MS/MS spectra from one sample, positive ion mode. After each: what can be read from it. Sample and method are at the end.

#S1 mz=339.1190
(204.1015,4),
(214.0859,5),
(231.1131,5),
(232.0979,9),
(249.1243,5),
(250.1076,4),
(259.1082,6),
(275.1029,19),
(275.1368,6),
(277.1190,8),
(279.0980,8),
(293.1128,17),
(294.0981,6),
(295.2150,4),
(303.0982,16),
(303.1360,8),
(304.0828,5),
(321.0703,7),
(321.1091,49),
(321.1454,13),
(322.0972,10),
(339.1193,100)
Ion formula C15H19N2O7+; adduct and structure open. (p = 0.99). RT 1.1 min.
Peaks:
204.1015 C12H14NO2+ (C3H5NO5 lost)
214.0859 C13H12NO2+ (C2H7NO5 lost)
231.1131 C13H15N2O2+ (C2H4O5 lost)
232.0979 C13H14NO3+ (C2H5NO4 lost)
249.1243 C13H17N2O3+ (C2H2O4 lost)
250.1076 C13H16NO4+ (C2H3NO3 lost)
259.1082 C14H15N2O3+ (CH4O4 lost)
275.1029 C14H15N2O4+ (CH2O2 + H2O lost)
277.1190 C14H17N2O4+ (CH2O3 lost)
279.0980 C13H15N2O5+ (C2H4O2 lost)
293.1128 C14H17N2O5+ (CH2O2 lost)
294.0981 C14H16NO6+ (CH3NO lost)
303.0982 C15H15N2O5+ (2 H2O lost)
304.0828 C15H14NO6+ (H2O + NH3 lost)
321.1091 C15H17N2O6+ (H2O lost)
339.1193 precursor

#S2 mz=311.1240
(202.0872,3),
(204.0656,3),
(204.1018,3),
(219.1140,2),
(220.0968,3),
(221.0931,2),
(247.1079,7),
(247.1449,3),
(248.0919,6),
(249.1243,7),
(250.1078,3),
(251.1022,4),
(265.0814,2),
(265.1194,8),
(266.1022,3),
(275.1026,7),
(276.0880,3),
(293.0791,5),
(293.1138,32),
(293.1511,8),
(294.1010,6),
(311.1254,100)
C14H19N2O6+; most likely C14H18N2O6 as [M+H]+. No structure assigned. (p = 0.74). RT 1.2 min.
Peaks:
202.0872 C12H12NO2+ (C2H7NO4 lost)
204.0656 C11H10NO3+ (C3H9NO3 lost)
204.1018 C12H14NO2+ (C2H5NO4 lost)
219.1140 C12H15N2O2+ (C2H4O4 lost)
220.0968 C12H14NO3+ (C2H5NO3 lost)
221.0931 C11H13N2O3+ (C3H6O3 lost)
247.1079 C13H15N2O3+ (CH2O2 + H2O lost)
248.0919 C13H14NO4+ (CH5NO2 lost)
249.1243 C13H17N2O3+ (CH2O3 lost)
250.1078 C13H16NO4+ (CH3NO2 lost)
251.1022 C12H15N2O4+ (C2H4O2 lost)
265.0814 C12H13N2O5+ (C2H6O lost)
265.1194 C13H17N2O4+ (CH2O2 lost)
266.1022 C13H16NO5+ (CH3NO lost)
275.1026 C14H15N2O4+ (2 H2O lost)
276.0880 C14H14NO5+ (H2O + NH3 lost)
293.1138 C14H17N2O5+ (H2O lost)
311.1254 precursor

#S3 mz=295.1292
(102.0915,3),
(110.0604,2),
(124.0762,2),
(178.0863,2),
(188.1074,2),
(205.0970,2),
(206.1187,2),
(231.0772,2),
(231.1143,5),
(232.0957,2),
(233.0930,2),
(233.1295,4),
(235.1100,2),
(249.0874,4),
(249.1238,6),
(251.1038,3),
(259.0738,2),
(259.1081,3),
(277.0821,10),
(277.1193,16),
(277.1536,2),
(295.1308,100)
Ion formula C14H19N2O5+; adduct and structure open. (p = 1.00). RT 1.1 min.
Peaks:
102.0915 C5H12NO+ (C9H7NO4 lost)
110.0604 C6H8NO+ (C8H11NO4 lost)
124.0762 C7H10NO+ (C7H9NO4 lost)
178.0863 C10H12NO2+ (C4H7NO3 lost)
188.1074 C12H14NO+ (C2H5NO4 lost)
205.0970 C11H13N2O2+ (C3H6O3 lost)
206.1187 C12H16NO2+ (C2H3NO3 lost)
231.0772 C12H11N2O3+ (C2H8O2 lost)
233.0930 C12H13N2O3+ (C2H6O2 lost)
233.1295 C13H17N2O2+ (CH2O3 lost)
249.0874 C12H13N2O4+ (C2H6O lost)
249.1238 C13H17N2O3+ (CH2O2 lost)
251.1038 C12H15N2O4+ (C2H4O lost)
259.1081 C14H15N2O3+ (2 H2O lost)
277.1193 C14H17N2O4+ (H2O lost)
295.1308 precursor

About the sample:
Source given for the study: environmental samples
Acquired on: Q Exactive
Sample: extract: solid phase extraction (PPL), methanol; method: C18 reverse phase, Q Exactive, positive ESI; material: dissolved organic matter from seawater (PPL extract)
Study: Lab ETNP 2017 and 2018
Repository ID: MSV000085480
